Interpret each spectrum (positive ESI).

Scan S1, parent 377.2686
79.0545=21 = C6H7+
81.0701=40 = C6H9+
91.0545=25 = C7H7+
93.0699=30 = C7H9+
95.0857=33 = C7H11+
105.0700=29 = C8H9+
107.0854=29 = C8H11+
109.1012=27 = C8H13+
117.0698=28 = C9H9+
119.0856=38 = C9H11+
121.1013=37 = C9H13+
123.1170=18 = C9H15+
131.0858=43 = C10H11+
133.1011=49 = C10H13+
135.1167=32 = C10H15+
145.1012=45
147.1169=33 = C11H15+
149.1327=16 = C11H17+
157.1014=19 = C12H13+
159.1169=38 = C12H15+
161.1324=32 = C12H17+
171.1167=29 = C13H15+
173.1327=33 = C13H17+
175.1482=31 = C13H19+
183.1165=23 = C14H15+
185.1328=24 = C14H17+
187.1483=37 = C14H19+
197.1324=19 = C15H17+
199.1488=23 = C15H19+
201.1640=47 = C15H21+
211.1479=19
243.2113=19 = C18H27+
267.2106=84 = C20H27+
285.2209=100 = C20H29O+ loss of C3H8O3
359.2591=16 = C23H35O3+ loss of H2O
377.2700=83 = precursor
Call: Composition C23H37O4+; not identified further. RT = 601 s

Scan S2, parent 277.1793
119.0493=3
133.1011=3
147.0441=78 = C9H7O2+
165.0547=100 = C9H9O3+
203.1067=19 = C13H15O2+ loss of C4H10O
221.1174=47 = C13H17O3+ loss of C4H8
259.1693=7 = C17H23O2+ loss of H2O
277.1793=9 = precursor
Call: Composition C17H25O3+; not identified further. RT = 602 s

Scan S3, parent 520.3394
86.0965=14 = C5H12N+
104.1070=45 = C5H14NO+
124.9998=6 = C2H6O4P+
184.0735=100 = C5H15NO4P+
236.1494=5
502.3294=6 = C26H49NO6P+ loss of H2O
Call: Lipid: LPC 18:2 (C26H50NO7P, [M+H]+). The chain is known only by its carbons and double bonds. RT = 603 s

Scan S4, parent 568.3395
86.0965=16 = C5H12N+
104.1070=38 = C5H14NO+
124.9998=7 = C2H6O4P+
184.0733=100 = C5H15NO4P+
550.3296=3
568.3427=8 = precursor
Call: LPC 22:6, C30H50NO7P, [M+H]+; lysophosphatidylcholine by its class-specific fragments. RT = 603 s

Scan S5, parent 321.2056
81.0700=14 = C6H9+
93.0700=7 = C7H9+
95.0490=6 = C6H7O+
95.0856=8 = C7H11+
99.0441=7 = C5H7O2+
105.0700=13 = C8H9+
107.0854=22 = C8H11+
109.0648=13 = C7H9O+
109.1011=14 = C8H13+
119.0856=19 = C9H11+
121.1016=7 = C9H13+
123.0798=10 = C8H11O+
123.1173=6 = C9H15+
133.1013=14 = C10H13+
135.0802=14 = C9H11O+
137.0966=7 = C9H13O+
147.1169=7 = C11H15+
149.0962=15 = C10H13O+
155.1065=13 = C9H15O2+
157.1011=7 = C12H13+
161.0959=12 = C11H13O+
165.0913=18 = C10H13O2+
169.1014=6 = C13H13+
171.1174=7 = C13H15+
179.1073=8 = C11H15O2+
187.1126=6 = C13H15O+
191.1064=15 = C12H15O2+
191.1433=14 = C13H19O+
219.1376=33 = C14H19O2+
229.1586=6 = C16H21O+ loss of C3H8O3
231.1376=7 = C15H19O2+ loss of C4H10O2
263.1646=7 = C16H23O3+ loss of C3H6O
289.1794=18 = C18H25O3+ loss of CH4O
303.1954=20 = C19H27O3+ loss of H2O
303.2315=7
321.2055=100 = precursor
Call: Composition C19H29O4+; not identified further. RT = 605 s

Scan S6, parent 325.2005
111.0440=5 = C6H7O2+
153.0547=8 = C8H9O3+
181.0495=5 = C9H9O4+
191.1066=5 = C12H15O2+
209.1173=100 = C12H17O3+
237.1122=91 = C13H17O4+ loss of C5H12O
269.1381=19 = C14H21O5+ loss of C4H8
293.1743=8 = C17H25O4+ loss of CH4O
325.2041=4 = precursor
Call: Tentative composition C18H29O5+. RT = 605 s

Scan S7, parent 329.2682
79.0544=19 = C6H7+
81.0700=72 = C6H9+
83.0856=54 = C6H11+
85.0649=4
85.1012=7 = C6H13+
93.0699=32 = C7H9+
95.0855=59 = C7H11+
97.0648=19 = C6H9O+
97.1012=44 = C7H13+
99.0804=4
107.0855=34 = C8H11+
109.1012=31 = C8H13+
111.0804=13 = C7H11O+
111.1168=12 = C8H15+
115.1118=3
121.1012=100 = C9H13+
123.1168=31 = C9H15+
125.0961=7 = C8H13O+
135.1168=82 = C10H15+
137.1325=23 = C10H17+
139.1117=8 = C9H15O+
149.1325=37 = C11H17+
151.1482=4
153.1273=5 = C10H17O+
163.1481=18 = C12H19+
167.1429=4
177.1637=6 = C13H21+
219.2109=88 = C16H27+
237.2213=69 = C16H29O+ loss of C3H8O3
255.2317=6 = C16H31O2+ loss of C3H6O2
311.2573=70 = C19H35O3+ loss of H2O
329.2684=3 = precursor
Call: Composition C19H37O4+; not identified further. Likely class: Glycerolipids. RT = 607 s

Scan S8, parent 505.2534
81.0700=6 = C6H9+
83.0856=4 = C6H11+
95.0856=5 = C7H11+
97.1012=3
107.0855=3
109.1012=3
121.1012=5 = C9H13+
135.1168=3
176.9924=41 = C3H7NaO5P+
195.0030=88 = C3H9NaO6P+
269.0396=7
311.2574=48 = C19H35O3+
351.2502=5 = C19H36NaO4+
413.2067=14 = C19H35NaO6P+ loss of C3H8O3
431.2172=4 = C19H37NaO7P+ loss of C3H6O2
487.2437=11 = C22H41NaO8P+ loss of H2O
505.2536=100 = precursor
Call: [M+Na]+ of LPG 16:1, C22H43O9P. RT = 609 s

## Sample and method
Source given for the study: environmental samples
MS platform: Q Exactive
Run details: latitude and longitude as deposited: 34.85 N, 121.53 W; extract: PPL solid-phase extraction, methanol elution; material: seawater dissolved organic matter; method: C18 reverse phase, positive ESI, Q Exactive
Data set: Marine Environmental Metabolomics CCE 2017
